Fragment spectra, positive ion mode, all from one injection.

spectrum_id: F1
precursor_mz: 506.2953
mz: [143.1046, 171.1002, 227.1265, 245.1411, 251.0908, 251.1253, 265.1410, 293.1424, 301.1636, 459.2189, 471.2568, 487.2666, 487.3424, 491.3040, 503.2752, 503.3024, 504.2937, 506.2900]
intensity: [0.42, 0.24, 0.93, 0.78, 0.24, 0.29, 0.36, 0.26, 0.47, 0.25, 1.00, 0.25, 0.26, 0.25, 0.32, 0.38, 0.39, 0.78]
No confident match or formula. Eluted at 269 s.

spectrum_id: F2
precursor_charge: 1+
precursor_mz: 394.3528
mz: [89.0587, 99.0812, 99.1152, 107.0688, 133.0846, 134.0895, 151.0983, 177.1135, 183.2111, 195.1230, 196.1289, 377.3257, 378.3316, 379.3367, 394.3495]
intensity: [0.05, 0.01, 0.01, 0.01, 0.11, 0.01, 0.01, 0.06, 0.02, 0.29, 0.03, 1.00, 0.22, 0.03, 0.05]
C21H48NO5+; most likely C21H44O5 as [M+NH4]+. No structure assigned. Class: Organooxygen compounds. Eluted at 420 s.
Chance of each structure for C21H44O5 [M+NH4]+: 2-[2-[2-(2-tridecoxyethoxy)ethoxy]ethoxy]ethanol, CCCCCCCCCCCCCOCCOCCOCCOCCO, p=26%; 2-[2-[2-[2-(11-methyldodecoxy)ethoxy]ethoxy]ethoxy]ethanol, CC(C)CCCCCCCCCCOCCOCCOCCOCCO, p=3%; not listed, p=71%
Annotated peaks: m/z 195.1230 C8H19O5+; m/z 377.3257 C21H45O5+ (loss of NH3); m/z 394.3495 C21H48NO5+ (precursor)

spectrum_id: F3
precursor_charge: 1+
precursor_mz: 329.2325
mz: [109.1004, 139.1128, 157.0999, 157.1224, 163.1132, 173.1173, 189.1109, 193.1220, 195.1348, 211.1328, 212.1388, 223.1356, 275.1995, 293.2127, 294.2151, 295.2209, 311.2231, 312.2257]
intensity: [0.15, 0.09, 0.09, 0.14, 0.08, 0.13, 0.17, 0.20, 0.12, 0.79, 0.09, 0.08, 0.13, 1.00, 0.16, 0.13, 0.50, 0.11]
C18H33O5+; most likely C18H32O5 as [M+H]+. No structure assigned. Eluted at 277 s.
Annotated peaks: m/z 109.1004 C8H13+; m/z 139.1128 C9H15O+; m/z 157.0999 C12H13+; m/z 157.1224 C9H17O2+; m/z 173.1173 C9H17O3+; m/z 189.1109 C9H17O4+; m/z 211.1328 C12H19O3+; m/z 275.1995 C18H27O2+ (loss of 3 H2O); m/z 293.2127 C18H29O3+ (loss of 2 H2O); m/z 311.2231 C18H31O4+ (loss of H2O)

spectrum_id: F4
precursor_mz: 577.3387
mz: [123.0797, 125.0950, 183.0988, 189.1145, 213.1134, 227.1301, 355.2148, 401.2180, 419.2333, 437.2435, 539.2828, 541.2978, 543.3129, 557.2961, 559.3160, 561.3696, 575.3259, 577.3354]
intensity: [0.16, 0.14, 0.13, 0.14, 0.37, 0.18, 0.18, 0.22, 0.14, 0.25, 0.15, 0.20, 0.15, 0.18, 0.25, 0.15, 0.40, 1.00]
No confident match or formula. Eluted at 304 s.

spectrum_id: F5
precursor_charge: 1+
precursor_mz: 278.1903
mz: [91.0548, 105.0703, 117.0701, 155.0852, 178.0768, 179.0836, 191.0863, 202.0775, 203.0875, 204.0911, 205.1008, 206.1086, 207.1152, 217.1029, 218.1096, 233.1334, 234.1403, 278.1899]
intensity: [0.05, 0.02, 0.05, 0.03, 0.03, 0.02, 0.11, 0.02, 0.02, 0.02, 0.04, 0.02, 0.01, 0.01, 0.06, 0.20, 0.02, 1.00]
The ion is C20H24N+. Eluted at 252 s.
Annotated peaks: m/z 91.0548 C7H7+; m/z 105.0703 C8H9+; m/z 117.0701 C9H9+; m/z 155.0852 C12H11+; m/z 178.0768 C14H10+•; m/z 191.0863 C15H11+ (loss of C5H13N); m/z 205.1008 C16H13+ (loss of C4H11N); m/z 206.1086 C16H14+•; m/z 207.1152 C16H15+ (loss of C4H9N); m/z 218.1096 C17H14+•; m/z 233.1334 C18H17+ (loss of C2H7N); m/z 278.1899 C20H24N+ (precursor)

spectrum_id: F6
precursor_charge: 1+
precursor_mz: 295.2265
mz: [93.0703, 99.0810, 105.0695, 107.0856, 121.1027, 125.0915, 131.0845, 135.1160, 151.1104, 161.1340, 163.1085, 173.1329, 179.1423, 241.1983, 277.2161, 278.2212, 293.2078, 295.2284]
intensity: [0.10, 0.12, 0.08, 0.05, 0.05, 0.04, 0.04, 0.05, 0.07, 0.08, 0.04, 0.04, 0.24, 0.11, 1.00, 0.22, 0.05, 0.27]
C18H31O3+; most likely C18H30O3 as [M+H]+. No structure assigned. Eluted at 380 s.
Annotated peaks: m/z 93.0703 C7H9+; m/z 99.0810 C6H11O+; m/z 105.0695 C8H9+; m/z 107.0856 C8H11+; m/z 131.0845 C10H11+; m/z 135.1160 C10H15+; m/z 151.1104 C10H15O+; m/z 179.1423 C12H19O+; m/z 277.2161 C18H29O2+ (loss of H2O); m/z 295.2284 C18H31O3+ (precursor)

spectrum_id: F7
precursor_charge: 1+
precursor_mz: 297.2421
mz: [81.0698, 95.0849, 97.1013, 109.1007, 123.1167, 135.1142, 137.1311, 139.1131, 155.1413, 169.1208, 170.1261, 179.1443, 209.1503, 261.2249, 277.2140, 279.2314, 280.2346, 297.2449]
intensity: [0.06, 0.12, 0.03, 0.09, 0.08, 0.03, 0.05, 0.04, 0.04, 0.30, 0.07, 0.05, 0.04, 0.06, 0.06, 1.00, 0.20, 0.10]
The ion is C18H33O3+. Eluted at 395 s.
Annotated peaks: m/z 81.0698 C6H9+; m/z 95.0849 C7H11+; m/z 109.1007 C8H13+; m/z 123.1167 C9H15+; m/z 137.1311 C10H17+; m/z 169.1208 C10H17O2+; m/z 179.1443 C12H19O+; m/z 279.2314 C18H31O2+ (loss of H2O); m/z 297.2449 C18H33O3+ (precursor)

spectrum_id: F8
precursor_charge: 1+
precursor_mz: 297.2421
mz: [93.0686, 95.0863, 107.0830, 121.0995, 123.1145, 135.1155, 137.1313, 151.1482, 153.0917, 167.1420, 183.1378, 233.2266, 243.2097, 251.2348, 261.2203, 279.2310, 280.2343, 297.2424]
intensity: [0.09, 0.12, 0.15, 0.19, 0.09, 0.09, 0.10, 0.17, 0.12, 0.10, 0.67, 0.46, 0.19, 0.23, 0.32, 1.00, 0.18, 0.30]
The ion is C18H33O3+. Eluted at 403 s.
Annotated peaks: m/z 93.0686 C7H9+; m/z 95.0863 C7H11+; m/z 135.1155 C10H15+; m/z 137.1313 C10H17+; m/z 151.1482 C11H19+; m/z 153.0917 C9H13O2+; m/z 167.1420 C11H19O+; m/z 183.1378 C11H19O2+; m/z 233.2266 C17H29+ (loss of CH2O2 + H2O); m/z 243.2097 C18H27+ (loss of 3 H2O); m/z 251.2348 C17H31O+ (loss of CH2O2); m/z 261.2203 C18H29O+ (loss of 2 H2O); m/z 279.2310 C18H31O2+ (loss of H2O); m/z 297.2424 C18H33O3+ (precursor)

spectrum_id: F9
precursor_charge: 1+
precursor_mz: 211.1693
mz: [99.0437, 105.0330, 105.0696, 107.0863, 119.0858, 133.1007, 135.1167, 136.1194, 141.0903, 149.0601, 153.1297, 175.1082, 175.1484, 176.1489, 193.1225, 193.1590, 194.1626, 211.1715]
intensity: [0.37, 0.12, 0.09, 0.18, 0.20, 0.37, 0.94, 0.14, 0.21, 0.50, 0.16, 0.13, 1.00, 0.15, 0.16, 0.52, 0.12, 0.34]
C13H23O2+; most likely C13H22O2 as [M+H]+. No structure assigned. Eluted at 241 s.
Annotated peaks: m/z 99.0437 C5H7O2+; m/z 105.0696 C8H9+; m/z 107.0863 C8H11+; m/z 133.1007 C10H13+ (loss of C3H10O2); m/z 135.1167 C10H15+ (loss of C3H8O2); m/z 141.0903 C8H13O2+ (loss of C5H10); m/z 175.1484 C13H19+ (loss of 2 H2O); m/z 193.1590 C13H21O+ (loss of H2O); m/z 211.1715 C13H23O2+ (precursor)

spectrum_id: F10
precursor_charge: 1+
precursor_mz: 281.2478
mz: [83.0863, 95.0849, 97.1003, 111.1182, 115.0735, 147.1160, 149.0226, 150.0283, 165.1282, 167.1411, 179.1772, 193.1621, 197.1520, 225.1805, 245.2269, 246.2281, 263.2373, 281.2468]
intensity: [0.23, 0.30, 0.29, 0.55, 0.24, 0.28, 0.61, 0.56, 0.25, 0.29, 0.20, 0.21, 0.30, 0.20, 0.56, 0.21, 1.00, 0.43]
The ion is C18H33O2+. Class: Fatty Acyls. Eluted at 390 s.
Annotated peaks: m/z 83.0863 C6H11+; m/z 95.0849 C7H11+; m/z 97.1003 C7H13+; m/z 147.1160 C11H15+; m/z 165.1282 C11H17O+; m/z 197.1520 C12H21O2+ (loss of C6H12); m/z 245.2269 C18H29+ (loss of 2 H2O); m/z 263.2373 C18H31O+ (loss of H2O); m/z 281.2468 C18H33O2+ (precursor)

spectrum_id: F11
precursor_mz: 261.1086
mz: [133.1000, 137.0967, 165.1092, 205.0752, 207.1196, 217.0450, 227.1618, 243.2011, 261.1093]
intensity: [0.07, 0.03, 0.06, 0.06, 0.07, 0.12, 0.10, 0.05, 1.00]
Unassigned. Eluted at 464 s.

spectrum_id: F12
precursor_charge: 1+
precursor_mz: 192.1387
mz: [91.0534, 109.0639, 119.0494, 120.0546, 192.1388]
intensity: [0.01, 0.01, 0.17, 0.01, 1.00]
The ion is C12H18NO+. Class: Benzene and substituted derivatives. Eluted at 261 s.
Annotated peaks: m/z 109.0639 C7H9O+ (loss of C5H9N); m/z 119.0494 C8H7O+ (loss of C4H11N); m/z 192.1388 C12H18NO+ (precursor)

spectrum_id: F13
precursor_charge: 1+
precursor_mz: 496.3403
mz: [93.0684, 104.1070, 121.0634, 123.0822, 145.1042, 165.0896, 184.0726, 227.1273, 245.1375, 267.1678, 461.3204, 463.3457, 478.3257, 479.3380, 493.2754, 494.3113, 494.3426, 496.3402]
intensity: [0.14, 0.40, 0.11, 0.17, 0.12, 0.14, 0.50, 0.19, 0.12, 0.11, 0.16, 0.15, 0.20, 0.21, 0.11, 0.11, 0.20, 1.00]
LPC 16:0, C24H50NO7P, [M+H]+; lysophosphatidylcholine by its class-specific fragments. Eluted at 375 s.
Annotated peaks: m/z 104.1070 C5H14NO+; m/z 165.0896 C10H13O2+; m/z 184.0726 C5H15NO4P+; m/z 227.1273 C12H19O4+; m/z 478.3257 C24H49NO6P+ (loss of H2O); m/z 496.3402 C24H51NO7P+ (precursor)

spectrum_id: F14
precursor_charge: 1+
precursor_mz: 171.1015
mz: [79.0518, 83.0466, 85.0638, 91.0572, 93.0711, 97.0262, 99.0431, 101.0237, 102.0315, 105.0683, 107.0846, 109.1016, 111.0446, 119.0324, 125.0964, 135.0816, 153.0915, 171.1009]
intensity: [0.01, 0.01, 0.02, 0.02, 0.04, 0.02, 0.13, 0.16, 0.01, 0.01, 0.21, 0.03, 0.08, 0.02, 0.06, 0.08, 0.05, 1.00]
The ion is C9H15O3+. May be an in-source fragment. Eluted at 251 s.
Annotated peaks: m/z 85.0638 C5H9O+ (loss of C4H6O2); m/z 99.0431 C5H7O2+ (loss of C4H8O); m/z 101.0237 C4H5O3+ (loss of C5H10); m/z 107.0846 C8H11+ (loss of CH2O2 + H2O); m/z 109.1016 C8H13+ (loss of CH2O3); m/z 111.0446 C6H7O2+ (loss of C3H8O); m/z 125.0964 C8H13O+ (loss of CH2O2); m/z 135.0816 C9H11O+ (loss of 2 H2O); m/z 153.0915 C9H13O2+ (loss of H2O); m/z 171.1009 C9H15O3+ (precursor)

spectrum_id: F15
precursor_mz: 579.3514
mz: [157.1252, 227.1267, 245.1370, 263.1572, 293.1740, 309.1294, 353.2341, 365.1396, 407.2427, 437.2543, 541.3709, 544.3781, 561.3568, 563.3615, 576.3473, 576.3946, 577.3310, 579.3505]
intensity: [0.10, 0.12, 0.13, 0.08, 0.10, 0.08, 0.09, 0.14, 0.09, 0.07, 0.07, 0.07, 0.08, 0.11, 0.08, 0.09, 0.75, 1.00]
No confident match or formula. Eluted at 372 s.

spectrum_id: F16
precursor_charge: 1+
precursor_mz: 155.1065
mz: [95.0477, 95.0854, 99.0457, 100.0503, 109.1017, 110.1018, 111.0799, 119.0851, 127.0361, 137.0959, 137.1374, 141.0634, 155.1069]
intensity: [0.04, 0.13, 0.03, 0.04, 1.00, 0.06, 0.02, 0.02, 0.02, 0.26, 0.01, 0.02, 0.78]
The ion is C9H15O2+. Eluted at 266 s.
Annotated peaks: m/z 95.0854 C7H11+ (loss of C2H4O2); m/z 109.1017 C8H13+ (loss of CH2O2); m/z 137.0959 C9H13O+ (loss of H2O); m/z 155.1069 C9H15O2+ (precursor)

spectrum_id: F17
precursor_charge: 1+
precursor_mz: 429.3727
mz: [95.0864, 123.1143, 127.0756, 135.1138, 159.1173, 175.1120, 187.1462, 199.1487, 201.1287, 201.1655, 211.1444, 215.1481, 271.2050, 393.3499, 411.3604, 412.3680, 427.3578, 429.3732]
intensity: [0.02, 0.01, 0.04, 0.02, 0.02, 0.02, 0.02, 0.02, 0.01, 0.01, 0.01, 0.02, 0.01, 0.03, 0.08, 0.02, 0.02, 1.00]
The ion is C29H49O2+. Class: Steroids and steroid derivatives. Eluted at 544 s.
Annotated peaks: m/z 95.0864 C7H11+; m/z 127.0756 C7H11O2+; m/z 159.1173 C12H15+; m/z 175.1120 C12H15O+; m/z 199.1487 C15H19+; m/z 201.1287 C14H17O+; m/z 271.2050 C19H27O+; m/z 393.3499 C29H45+ (loss of 2 H2O); m/z 411.3604 C29H47O+ (loss of H2O); m/z 412.3680 C29H48O+•; m/z 429.3732 C29H49O2+ (precursor)

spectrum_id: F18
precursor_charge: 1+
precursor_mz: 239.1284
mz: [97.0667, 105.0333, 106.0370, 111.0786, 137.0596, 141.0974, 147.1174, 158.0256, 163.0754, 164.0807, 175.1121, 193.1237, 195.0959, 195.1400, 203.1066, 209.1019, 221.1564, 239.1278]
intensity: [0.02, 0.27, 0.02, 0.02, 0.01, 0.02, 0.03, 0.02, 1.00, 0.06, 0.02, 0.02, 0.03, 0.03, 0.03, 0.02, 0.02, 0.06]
C13H19O4+; most likely C13H18O4 as [M+H]+. No structure assigned. Class: Benzene and substituted derivatives. Eluted at 244 s.
Chance of each structure for C13H18O4 [M+H]+: 1-(2-hydroxypropoxy)propan-2-yl benzoate, CC(O)COCC(C)OC(=O)c1ccccc1, p=30%; 3-(3-hydroxypropoxy)propyl benzoate, O=C(OCCCOCCCO)c1ccccc1, p=12%; 2-(2-hydroxypropoxy)propyl benzoate, CC(O)COC(C)COC(=O)c1ccccc1, p=6%; 1-(1-hydroxypropan-2-yloxy)propan-2-yl benzoate, CC(CO)OCC(C)OC(=O)c1ccccc1, p=6%; 2-(1-hydroxypropan-2-yloxy)propyl benzoate, CC(CO)OC(C)COC(=O)c1ccccc1, p=3%; not listed, p=43%
Annotated peaks: m/z 105.0333 C7H5O+; m/z 163.0754 C10H11O2+ (loss of C3H8O2); m/z 239.1278 C13H19O4+ (precursor)

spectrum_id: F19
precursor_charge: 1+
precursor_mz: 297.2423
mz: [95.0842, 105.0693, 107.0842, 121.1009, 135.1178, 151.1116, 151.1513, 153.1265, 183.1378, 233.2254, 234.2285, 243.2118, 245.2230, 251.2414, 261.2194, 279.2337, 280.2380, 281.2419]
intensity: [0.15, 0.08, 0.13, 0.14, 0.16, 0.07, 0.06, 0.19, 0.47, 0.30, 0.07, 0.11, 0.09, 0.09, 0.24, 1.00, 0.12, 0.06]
The ion is C18H33O3+. Eluted at 405 s.
Annotated peaks: m/z 95.0842 C7H11+; m/z 105.0693 C8H9+; m/z 107.0842 C8H11+; m/z 121.1009 C9H13+; m/z 135.1178 C10H15+; m/z 151.1116 C10H15O+; m/z 153.1265 C10H17O+; m/z 183.1378 C11H19O2+; m/z 233.2254 C17H29+ (loss of CH2O2 + H2O); m/z 243.2118 C18H27+ (loss of 3 H2O); m/z 261.2194 C18H29O+ (loss of 2 H2O); m/z 279.2337 C18H31O2+ (loss of H2O)

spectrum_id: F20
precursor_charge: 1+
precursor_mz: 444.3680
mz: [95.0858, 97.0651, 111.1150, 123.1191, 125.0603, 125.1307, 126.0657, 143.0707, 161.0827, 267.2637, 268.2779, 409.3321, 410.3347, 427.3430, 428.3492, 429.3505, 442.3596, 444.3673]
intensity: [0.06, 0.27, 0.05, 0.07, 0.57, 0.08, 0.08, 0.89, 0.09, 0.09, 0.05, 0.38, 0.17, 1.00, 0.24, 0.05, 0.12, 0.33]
C25H50NO5+; most likely C25H46O5 as [M+NH4]+. No structure assigned. Eluted at 513 s.
Annotated peaks: m/z 95.0858 C7H11+; m/z 97.0651 C6H9O+; m/z 125.0603 C7H9O2+; m/z 143.0707 C7H11O3+; m/z 409.3321 C25H45O4+ (loss of H2O + NH3); m/z 427.3430 C25H47O5+ (loss of NH3); m/z 444.3673 C25H50NO5+ (precursor)

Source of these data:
Species named by the depositors: Homo sapiens
Instrument: maXis
Preparation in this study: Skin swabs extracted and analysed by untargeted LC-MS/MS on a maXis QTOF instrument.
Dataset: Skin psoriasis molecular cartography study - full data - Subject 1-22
